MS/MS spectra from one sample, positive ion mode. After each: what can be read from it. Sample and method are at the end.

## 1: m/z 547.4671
strong (>30%): 95.0850 [C7H11+] 109.1005 [C8H13+] 123.1160 [C9H15+] 547.4680 [C35H63O4+ (precursor)]
medium (5-30%): 93.0693 [C7H9+] 97.1006 [C7H13+] 121.1004 [C9H13+] 137.1314 [C10H17+] 211.2039 [C14H27O+] 263.2350 [C18H31O+]
Annotation?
Ion formula C35H63O4+; adduct and structure open. Confidence 0.97. Eluted at 65.8 min.

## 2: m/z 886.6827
strong (>30%): 91.0536 [C7H7+] 93.0692 [C7H9+] 95.0848 [C7H11+] 105.0691 [C8H9+] 109.1003 [C8H13+] 117.0689 [C9H9+] 119.0846 [C9H11+] 131.0845 [C10H11+] 133.1001 [C10H13+] 145.0999 [C11H13+]
Annotation?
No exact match. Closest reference: TG 58:11 ([M+NH4]+ 942.7545), shifted by -56.0626 (-C4H8). (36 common, 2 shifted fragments) Formula C57H88O6, [M+NH4]+. Suggests C4H8 fewer (shorter chain). Eluted at 65.8 min.

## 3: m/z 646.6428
strong (>30%): 264.2663 [C18H34N+]
medium (5-30%): 252.2666 [C17H34N+] 278.2820 [C19H36N+] 282.2768 [C18H36NO+]
weak (<5%): 382.4016
What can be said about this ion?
Lipid: Cer 18:1;O2/25:0 (C43H85NO3, [M+H-H2O]+). Double-bond positions are not determined. Eluted at 65.9 min.

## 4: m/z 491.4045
strong (>30%): 95.0849 [C7H11+] 109.1004 [C8H13+]
medium (5-30%): 93.0692 [C7H9+] 107.0848 [C8H11+] 121.1003 [C9H13+] 123.1159 [C9H15+] 137.1313 [C10H17+] 155.1417 [C10H19O+] 263.2347 [C18H31O+] 491.4052 [C31H55O4+ (precursor)]
What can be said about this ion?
Ion formula C31H55O4+; adduct and structure open. Confidence 0.98. Eluted at 65.9 min.

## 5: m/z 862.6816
strong (>30%): 91.0537 [C7H7+] 93.0693 [C7H9+] 95.0849 [C7H11+] 105.0692 [C8H9+] 107.0849 [C8H11+] 109.1005 [C8H13+] 119.0847 [C9H11+] 121.1004 [C9H13+] 131.0847 [C10H11+] 133.1003 [C10H13+]
Which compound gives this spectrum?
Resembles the [M+NH4]+ spectrum of TG 58:13 (m/z 938.7232); the precursor differs by -C6H4. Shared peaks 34, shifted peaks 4. So [M+NH4]+ of C55H88O6. Treat the relationship as a lead only. Eluted at 66.0 min.

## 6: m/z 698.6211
strong (>30%): 95.0849 [C7H11+] 439.3750 [C27H51O4+] 453.3899 [C28H53O4+] 481.4215 [C30H57O4+] 509.4524 [C32H61O4+]
medium (5-30%): 109.1005 [C8H13+] 183.1727 [C12H23O+] 425.3593 [C26H49O4+] 467.4054 [C29H55O4+] 495.4365 [C31H59O4+]
What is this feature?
triacylglycerol; TG 39:0; C42H80O6; [M+NH4]+. Sum composition; the individual chains are not resolved. Eluted at 66.1 min.

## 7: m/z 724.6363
strong (>30%): 439.3753 [C27H51O4+] 507.4364 [C32H59O4+] 535.4678 [C34H63O4+]
medium (5-30%): 95.0850 [C7H11+] 109.1005 [C8H13+] 183.1729 [C12H23O+] 251.2348 [C17H31O+] 453.3900 [C28H53O4+] 465.3915 [C29H53O4+] 479.4061 [C30H55O4+]
What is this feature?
Level 3: TG 41:1 | C44H82O6 | [M+NH4]+. Sum composition; the individual chains are not resolved. Eluted at 66.3 min.

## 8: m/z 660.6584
strong (>30%): 264.2664 [C18H34N+] 292.2975 [C20H38N+]
medium (5-30%): 252.2668 [C17H34N+] 280.2979 [C19H38N+] 282.2768 [C18H36NO+] 310.3079 [C20H40NO+]
weak (<5%): 95.0849 368.3862
What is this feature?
[M+H-H2O]+ of Cer 44:1;O2, C44H87NO3 (rule-based lipid annotation). Only the total of carbons and double bonds is known. Eluted at 66.5 min.

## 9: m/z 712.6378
strong (>30%): 467.4056 [C29H55O4+] 495.4368 [C31H59O4+]
medium (5-30%): 95.0850 [C7H11+] 97.1005 [C7H13+] 109.1005 [C8H13+] 111.1161 [C8H15+] 123.1161 [C9H15+] 183.1728 [C12H23O+] 211.2038 [C14H27O+] 439.3747 [C27H51O4+]
What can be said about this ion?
Lipid: TG 40:0 (C43H82O6, [M+NH4]+). Only the total of carbons and double bonds is known. Eluted at 66.7 min.

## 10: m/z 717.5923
strong (>30%): 717.5950 [C43H82NaO6+ (precursor)]
medium (5-30%): 95.0849 [C7H11+] 439.3753 [C27H51O4+] 461.3565 [C27H50NaO4+] 467.4056 [C29H55O4+] 489.3877 [C29H54NaO4+] 495.4366 [C31H59O4+] 517.4189 [C31H58NaO4+]
weak (<5%): 109.1004 [C8H13+] 183.1729 [C12H23O+]
What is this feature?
C43H82NaO6+; most likely C43H82O6 as [M+Na]+. No structure assigned. Class: Glycerolipids. Confidence 0.99. Eluted at 66.7 min.

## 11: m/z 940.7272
strong (>30%): 91.0536 [C7H7+] 93.0692 [C7H9+] 95.0849 [C7H11+] 105.0691 [C8H9+] 119.0846 [C9H11+] 121.1002 [C9H13+] 131.0845 [C10H11+] 133.1001 [C10H13+] 161.1313 [C12H17+] 595.4667 [C39H63O4+]
Identity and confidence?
Lipid: TG 58:12 (C61H94O6, [M+NH4]+). Eluted at 66.9 min.

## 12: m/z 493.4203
strong (>30%): 95.0849 [C7H11+] 97.1005 [C7H13+] 109.1004 [C8H13+] 121.1003 [C9H13+] 135.1158 [C10H15+] 493.4215 [C31H57O4+ (precursor)]
medium (5-30%): 123.1160 [C9H15+] 137.1314 [C10H17+] 155.1418 [C10H19O+] 183.1727 [C12H23O+]
Which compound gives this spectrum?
Ion formula C31H57O4+; adduct and structure open. Confidence 0.98. Eluted at 66.9 min.

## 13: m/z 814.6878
strong (>30%): 184.0717
medium (5-30%): 95.0849 [C7H11+] 109.1004 [C8H13+] 121.1003 [C9H13+] 183.1733 [C12H23O+] 185.0752 467.4051 [C29H55O4+] 519.4359 [C33H59O4+] 569.4508 [C37H61O4+] 597.4825 [C39H65O4+]
What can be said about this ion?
Lipid: TG 48:5 (C51H88O6, [M+NH4]+). Eluted at 66.9 min.

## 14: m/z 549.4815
strong (>30%): 95.0849 [C7H11+] 109.1004 [C8H13+] 549.4833 [C35H65O4+ (precursor)]
medium (5-30%): 97.1005 [C7H13+] 111.1161 [C8H15+] 121.1003 [C9H13+] 123.1159 [C9H15+] 135.1157 [C10H15+] 211.2035 [C14H27O+] 265.2503 [C18H33O+]
Annotation?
C35H65O4+; most likely C35H66O5 as [M+H-H2O]+. No structure assigned. Class: Glycerolipids. Confidence 0.91. Eluted at 67.0 min.

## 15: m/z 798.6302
strong (>30%): 184.0718 [C5H15NO4P+] 197.0792 [C10H13O4+] 198.0825 798.6331 [C46H89NO7P+ (precursor)]
medium (5-30%): 95.0849 [C7H11+] 109.1006 [C8H13+] 196.0716 [C6H15NO4P+] 199.0839 313.2500 [C22H33O+] 314.2531
Which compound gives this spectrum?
ether phosphatidylcholine; PC O-38:3; C46H88NO7P; [M+H]+. Eluted at 67.0 min.

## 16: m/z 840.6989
strong (>30%): 93.0692 [C7H9+] 95.0848 [C7H11+] 109.1004 [C8H13+] 121.1002 [C9H13+] 184.0715 493.4212 [C31H57O4+] 519.4362 [C33H59O4+] 543.4354 [C35H59O4+] 545.4516 [C35H61O4+] 623.4983 [C41H67O4+]
Which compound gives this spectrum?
Lipid: TG 50:6 (C53H90O6, [M+NH4]+). Eluted at 67.1 min.

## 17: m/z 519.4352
strong (>30%): 95.0849 [C7H11+] 109.1004 [C8H13+]
medium (5-30%): 93.0693 [C7H9+] 97.1005 [C7H13+] 107.0848 [C8H11+] 121.1002 [C9H13+] 123.1159 [C9H15+] 135.1157 [C10H15+] 263.2347 [C18H31O+] 519.4363 [C33H59O4+ (precursor)]
Which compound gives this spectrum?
Ion formula C33H59O4+; adduct and structure open. Confidence 0.94. Eluted at 67.1 min.

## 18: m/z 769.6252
strong (>30%): 769.6260 [C47H86NaO6+ (precursor)]
medium (5-30%): 467.4055 [C29H55O4+] 489.3878 [C29H54NaO4+] 519.4366 [C33H59O4+] 541.4184 [C33H58NaO4+] 547.4675 569.4489 [C35H62NaO4+]
weak (<5%): 95.0849 [C7H11+] 109.1003 [C8H13+] 184.0716 [C9H12O4+•]
What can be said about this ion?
C47H86NaO6+; most likely C47H86O6 as [M+Na]+. No structure assigned. Confidence 0.91. Eluted at 67.1 min.

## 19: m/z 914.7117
strong (>30%): 91.0536 [C7H7+] 95.0849 [C7H11+] 117.0690 [C9H9+] 119.0847 [C9H11+] 131.0845 [C10H11+] 145.0998 [C11H13+] 201.1623 [C15H21+] 285.2398 [C17H33O3+] 569.4505 [C37H61O4+] 595.4664 [C39H63O4+]
What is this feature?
triacylglycerol; TG 56:11; C59H92O6; [M+NH4]+. Eluted at 67.1 min.

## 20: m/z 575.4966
strong (>30%): 95.0850 [C7H11+] 109.1005 [C8H13+] 123.1161 [C9H15+] 263.2350 [C18H31O+] 575.4994 [C37H67O4+ (precursor)]
medium (5-30%): 93.0694 [C7H9+] 97.1006 [C7H13+] 121.1003 [C9H13+] 135.1159 [C10H15+] 137.1315 [C10H17+]
What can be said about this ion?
C37H67O4+; most likely C37H68O5 as [M+H-H2O]+. No structure assigned. Class: Glycerolipids. Confidence 0.95. Eluted at 67.2 min.

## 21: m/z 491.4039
strong (>30%): 95.0849 [C7H11+] 109.1004 [C8H13+] 155.1418 [C10H19O+] 491.4058 [C31H55O4+ (precursor)]
medium (5-30%): 93.0693 [C7H9+] 107.0849 [C8H11+] 121.1003 [C9H13+] 123.1160 [C9H15+] 137.1314 [C10H17+] 263.2347 [C18H31O+]
Which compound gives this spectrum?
C31H55O4+; most likely C31H56O5 as [M+H-H2O]+. No structure assigned. Confidence 0.92. Eluted at 67.2 min.

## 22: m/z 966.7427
strong (>30%): 91.0536 [C7H7+] 93.0693 [C7H9+] 95.0849 [C7H11+] 105.0692 [C8H9+] 117.0690 [C9H9+] 119.0847 [C9H11+] 121.1003 [C9H13+] 131.0846 [C10H11+] 133.1001 [C10H13+] 621.4827 [C41H65O4+]
What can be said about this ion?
C63H100NO6+; most likely C63H96O6 as [M+NH4]+. No structure assigned. Confidence 1.00. Eluted at 67.2 min.

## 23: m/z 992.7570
strong (>30%): 91.0536 [C7H7+] 93.0693 [C7H9+] 95.0849 [C7H11+] 105.0691 [C8H9+] 107.0848 [C8H11+] 117.0690 [C9H9+] 119.0846 [C9H11+] 121.1003 [C9H13+] 131.0845 [C10H11+] 145.1000 [C11H13+]
Identity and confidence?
Lipid: TG 62:14 (C65H98O6, [M+NH4]+). Eluted at 67.4 min.

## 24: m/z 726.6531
strong (>30%): 95.0849 [C7H11+] 109.1004 [C8H13+] 123.1159 [C9H15+] 467.4061 [C29H55O4+] 481.4215 [C30H57O4+] 509.4524 [C32H61O4+]
medium (5-30%): 97.1005 [C7H13+] 137.1314 [C10H17+] 183.1731 [C12H23O+] 211.2034 [C14H27O+]
Identity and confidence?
Level 3: TG 41:0 | C44H84O6 | [M+NH4]+. Eluted at 67.4 min.

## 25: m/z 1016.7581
strong (>30%): 91.0536 [C7H7+] 93.0693 [C7H9+] 105.0692 [C8H9+] 117.0689 [C9H9+] 119.0847 [C9H11+] 131.0846 [C10H11+] 133.1002 [C10H13+] 145.1000 [C11H13+]
medium (5-30%): 95.0849 [C7H11+] 129.0689 [C10H9+]
Best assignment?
C67H102NO6+; most likely C67H98O6 as [M+NH4]+. No structure assigned. Confidence 0.96. Eluted at 67.4 min.

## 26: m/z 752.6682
strong (>30%): 95.0848 [C7H11+] 109.1004 [C8H13+]
medium (5-30%): 97.1004 [C7H13+] 111.1160 [C8H15+] 121.1001 [C9H13+] 123.1158 [C9H15+] 135.1156 [C10H15+] 467.4043 507.4362 [C32H59O4+] 535.4675 [C34H63O4+]
Best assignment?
Level 3: TG 43:1 | C46H86O6 | [M+NH4]+. Sum composition; the individual chains are not resolved. Eluted at 67.5 min.

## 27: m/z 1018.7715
strong (>30%): 91.0536 [C7H7+] 93.0693 [C7H9+] 95.0849 [C7H11+] 105.0691 [C8H9+] 117.0692 [C9H9+] 119.0846 [C9H11+] 121.1001 [C9H13+] 131.0845 [C10H11+] 133.1001 [C10H13+] 145.0997 [C11H13+]
Best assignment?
C67H104NO6+; most likely C67H100O6 as [M+NH4]+. No structure assigned. Confidence 0.96. Eluted at 67.6 min.

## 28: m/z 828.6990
strong (>30%): 184.0718
medium (5-30%): 95.0849 [C7H11+] 109.1004 [C8H13+] 131.0846 [C10H11+] 201.1620 [C15H21+] 257.2092 [C15H29O3+] 481.4206 [C30H57O4+] 495.4364 [C31H59O4+] 555.4352 [C36H59O4+] 611.4985 [C40H67O4+]
Best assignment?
Lipid: TG 49:5 (C52H90O6, [M+NH4]+). Sum composition; the individual chains are not resolved. Eluted at 67.6 min.

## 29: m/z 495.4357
strong (>30%): 95.0849 [C7H11+] 109.1004 [C8H13+]
medium (5-30%): 97.1005 [C7H13+] 123.1160 [C9H15+] 137.1313 [C10H17+] 183.1727 [C12H23O+] 495.4361 [C31H59O4+ (precursor)]
weak (<5%): 111.1161 [C8H15+] 165.1626 [C12H21+] 239.2345
Which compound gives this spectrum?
Ion formula C31H59O4+; adduct and structure open. Confidence 0.98. Eluted at 67.7 min.

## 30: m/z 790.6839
strong (>30%): 95.0849 [C7H11+] 184.0717 495.4367 [C31H59O4+] 517.4206 [C33H57O4+] 573.4832 [C37H65O4+]
medium (5-30%): 109.1004 [C8H13+] 121.1002 [C9H13+] 163.1468 [C12H19+] 257.2088 [C15H29O3+] 313.2710 [C19H37O3+]
Identity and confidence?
Level 3: TG 46:3 | C49H88O6 | [M+NH4]+. Only the total of carbons and double bonds is known. Eluted at 67.8 min.

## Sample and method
Sample origin: Mus musculus
Method: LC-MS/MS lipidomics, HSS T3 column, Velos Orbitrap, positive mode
Strain: C57BL/6J
Material: lung
Title: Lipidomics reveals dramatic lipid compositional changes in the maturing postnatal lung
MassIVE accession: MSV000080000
